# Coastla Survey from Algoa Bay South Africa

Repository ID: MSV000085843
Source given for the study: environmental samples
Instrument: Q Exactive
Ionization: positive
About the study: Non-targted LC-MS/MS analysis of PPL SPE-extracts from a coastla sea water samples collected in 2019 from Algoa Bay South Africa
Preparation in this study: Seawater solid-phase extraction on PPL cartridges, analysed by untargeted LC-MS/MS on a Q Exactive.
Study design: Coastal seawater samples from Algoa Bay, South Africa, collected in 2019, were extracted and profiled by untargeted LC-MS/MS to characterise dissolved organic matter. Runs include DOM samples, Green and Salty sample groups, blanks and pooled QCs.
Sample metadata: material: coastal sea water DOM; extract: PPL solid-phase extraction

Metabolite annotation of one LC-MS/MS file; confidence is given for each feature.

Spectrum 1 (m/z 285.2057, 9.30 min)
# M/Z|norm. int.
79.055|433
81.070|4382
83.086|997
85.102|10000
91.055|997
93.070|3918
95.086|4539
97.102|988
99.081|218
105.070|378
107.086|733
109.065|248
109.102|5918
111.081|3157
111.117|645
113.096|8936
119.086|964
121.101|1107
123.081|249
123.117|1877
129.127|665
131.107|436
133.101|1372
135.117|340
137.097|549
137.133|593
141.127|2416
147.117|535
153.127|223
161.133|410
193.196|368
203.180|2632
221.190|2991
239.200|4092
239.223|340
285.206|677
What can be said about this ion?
Fragments: 239.200 C15H27O2+, 113.096 C7H13O+, 109.102 C8H13+, 95.086 C7H11+, 85.102 C6H13+, 81.070 C6H9+. Composition C16H29O4+; not identified further. Estimated probability 1.00.

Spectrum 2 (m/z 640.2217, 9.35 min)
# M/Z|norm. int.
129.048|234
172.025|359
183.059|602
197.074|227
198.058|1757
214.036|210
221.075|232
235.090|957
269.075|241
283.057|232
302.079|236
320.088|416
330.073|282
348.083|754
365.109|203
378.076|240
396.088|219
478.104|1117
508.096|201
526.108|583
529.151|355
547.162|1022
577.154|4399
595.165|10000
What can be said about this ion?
Unassigned.

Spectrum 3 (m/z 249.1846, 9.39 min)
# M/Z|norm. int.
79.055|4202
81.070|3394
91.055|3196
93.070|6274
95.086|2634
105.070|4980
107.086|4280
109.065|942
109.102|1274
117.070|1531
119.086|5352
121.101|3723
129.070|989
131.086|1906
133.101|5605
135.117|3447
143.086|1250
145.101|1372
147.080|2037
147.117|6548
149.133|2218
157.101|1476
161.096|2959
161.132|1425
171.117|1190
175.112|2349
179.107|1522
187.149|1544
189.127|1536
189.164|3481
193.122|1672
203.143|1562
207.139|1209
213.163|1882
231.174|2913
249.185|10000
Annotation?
Composition C16H25O2+; not identified further. Estimated probability 1.00.

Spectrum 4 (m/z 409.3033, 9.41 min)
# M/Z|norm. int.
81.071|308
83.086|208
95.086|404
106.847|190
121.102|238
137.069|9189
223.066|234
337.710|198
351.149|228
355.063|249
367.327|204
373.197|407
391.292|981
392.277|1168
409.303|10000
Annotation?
Main product ions: 392.277 C21H39NNaO4+, 137.069 C5H10N2NaO+, 95.086 C7H11+. Ion C21H42N2NaO4+, likely [M+Na]+ of C21H42N2O4; structure open. Estimated probability 0.98.

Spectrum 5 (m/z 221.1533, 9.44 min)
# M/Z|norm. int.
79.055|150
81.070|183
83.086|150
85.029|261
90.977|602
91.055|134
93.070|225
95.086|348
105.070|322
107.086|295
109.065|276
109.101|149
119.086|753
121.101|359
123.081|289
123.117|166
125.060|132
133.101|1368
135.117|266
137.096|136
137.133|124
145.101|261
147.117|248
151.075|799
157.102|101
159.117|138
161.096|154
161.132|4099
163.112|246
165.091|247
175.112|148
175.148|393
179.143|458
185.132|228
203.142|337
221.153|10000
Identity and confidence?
Fragment formulas: 161.132 C12H17+, 151.075 C9H11O2+, 133.101 C10H13+. Composition C14H21O2+; not identified further. Estimated probability 1.00.

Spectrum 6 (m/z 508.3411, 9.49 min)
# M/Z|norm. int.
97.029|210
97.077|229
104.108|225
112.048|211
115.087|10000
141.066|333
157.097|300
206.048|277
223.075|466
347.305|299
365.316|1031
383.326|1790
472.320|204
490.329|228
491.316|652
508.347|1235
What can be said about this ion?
Fragment formulas: 383.326 C22H43N2O3+, 365.316 C22H41N2O2+, 115.087 C5H11N2O+. Ion C24H50N3O6S+, likely [M+H]+ of C24H49N3O6S; structure open. Estimated probability 0.97.

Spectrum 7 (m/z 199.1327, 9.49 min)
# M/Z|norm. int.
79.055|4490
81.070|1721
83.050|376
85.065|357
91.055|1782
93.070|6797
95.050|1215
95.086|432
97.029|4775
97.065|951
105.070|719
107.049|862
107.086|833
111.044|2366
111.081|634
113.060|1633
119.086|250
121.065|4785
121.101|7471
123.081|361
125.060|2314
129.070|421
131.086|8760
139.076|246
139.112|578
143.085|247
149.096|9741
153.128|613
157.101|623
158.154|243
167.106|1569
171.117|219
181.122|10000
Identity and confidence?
Composition C11H19O3+; not identified further. Estimated probability 1.00.

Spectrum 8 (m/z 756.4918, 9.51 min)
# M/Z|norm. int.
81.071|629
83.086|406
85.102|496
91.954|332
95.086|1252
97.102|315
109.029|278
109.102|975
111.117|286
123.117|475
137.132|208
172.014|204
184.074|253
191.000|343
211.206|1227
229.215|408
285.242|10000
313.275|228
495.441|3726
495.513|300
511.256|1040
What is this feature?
Fragment formulas: 495.441 C31H59O4+, 285.242 C17H33O3+. [M+NH4]+ of SQDG 14:0_14:0, C37H70O12S (rule-based lipid annotation).

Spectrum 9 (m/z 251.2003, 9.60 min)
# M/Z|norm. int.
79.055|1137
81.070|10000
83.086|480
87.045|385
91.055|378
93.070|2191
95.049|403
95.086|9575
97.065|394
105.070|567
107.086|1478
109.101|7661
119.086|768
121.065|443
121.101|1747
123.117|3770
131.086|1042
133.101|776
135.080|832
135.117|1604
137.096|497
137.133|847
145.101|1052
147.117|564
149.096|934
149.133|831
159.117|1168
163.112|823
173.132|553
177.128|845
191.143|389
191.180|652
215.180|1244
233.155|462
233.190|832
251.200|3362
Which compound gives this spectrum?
Peaks explained: 95.086 C7H11+, 81.070 C6H9+. Composition C16H27O2+; not identified further. Estimated probability 1.00.

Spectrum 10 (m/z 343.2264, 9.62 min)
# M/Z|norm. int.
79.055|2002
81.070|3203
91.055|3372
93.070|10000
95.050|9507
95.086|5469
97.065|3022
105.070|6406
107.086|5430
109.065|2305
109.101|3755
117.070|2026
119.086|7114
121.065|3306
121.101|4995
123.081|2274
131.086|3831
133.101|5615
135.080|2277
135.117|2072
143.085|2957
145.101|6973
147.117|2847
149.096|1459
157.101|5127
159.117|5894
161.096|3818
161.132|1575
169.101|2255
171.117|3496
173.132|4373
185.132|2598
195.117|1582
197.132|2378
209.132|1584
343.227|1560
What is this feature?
Assigned ions: 95.050 C6H7O+, 93.070 C7H9+. Composition C22H31O3+; not identified further. Estimated probability 1.00.

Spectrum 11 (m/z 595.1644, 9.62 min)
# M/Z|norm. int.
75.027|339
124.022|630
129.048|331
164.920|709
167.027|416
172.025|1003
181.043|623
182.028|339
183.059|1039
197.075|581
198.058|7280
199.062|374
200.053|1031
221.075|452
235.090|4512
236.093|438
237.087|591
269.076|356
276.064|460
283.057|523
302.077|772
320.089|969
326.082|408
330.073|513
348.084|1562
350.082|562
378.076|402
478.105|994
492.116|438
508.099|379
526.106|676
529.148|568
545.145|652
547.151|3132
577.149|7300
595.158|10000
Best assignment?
Unknown.

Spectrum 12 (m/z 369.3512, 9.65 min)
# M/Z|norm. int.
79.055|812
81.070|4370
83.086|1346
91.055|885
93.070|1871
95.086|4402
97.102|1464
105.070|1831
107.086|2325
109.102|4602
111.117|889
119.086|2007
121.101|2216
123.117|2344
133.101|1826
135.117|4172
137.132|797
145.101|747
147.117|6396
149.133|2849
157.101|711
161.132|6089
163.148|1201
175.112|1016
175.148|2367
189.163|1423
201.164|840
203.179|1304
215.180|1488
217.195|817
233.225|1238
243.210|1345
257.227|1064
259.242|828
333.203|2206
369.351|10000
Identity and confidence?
Peaks explained: 161.132 C12H17+, 147.117 C11H15+, 135.117 C10H15+, 109.102 C8H13+, 95.086 C7H11+, 81.070 C6H9+. Composition C27H45+; not identified further. Estimated probability 1.00.
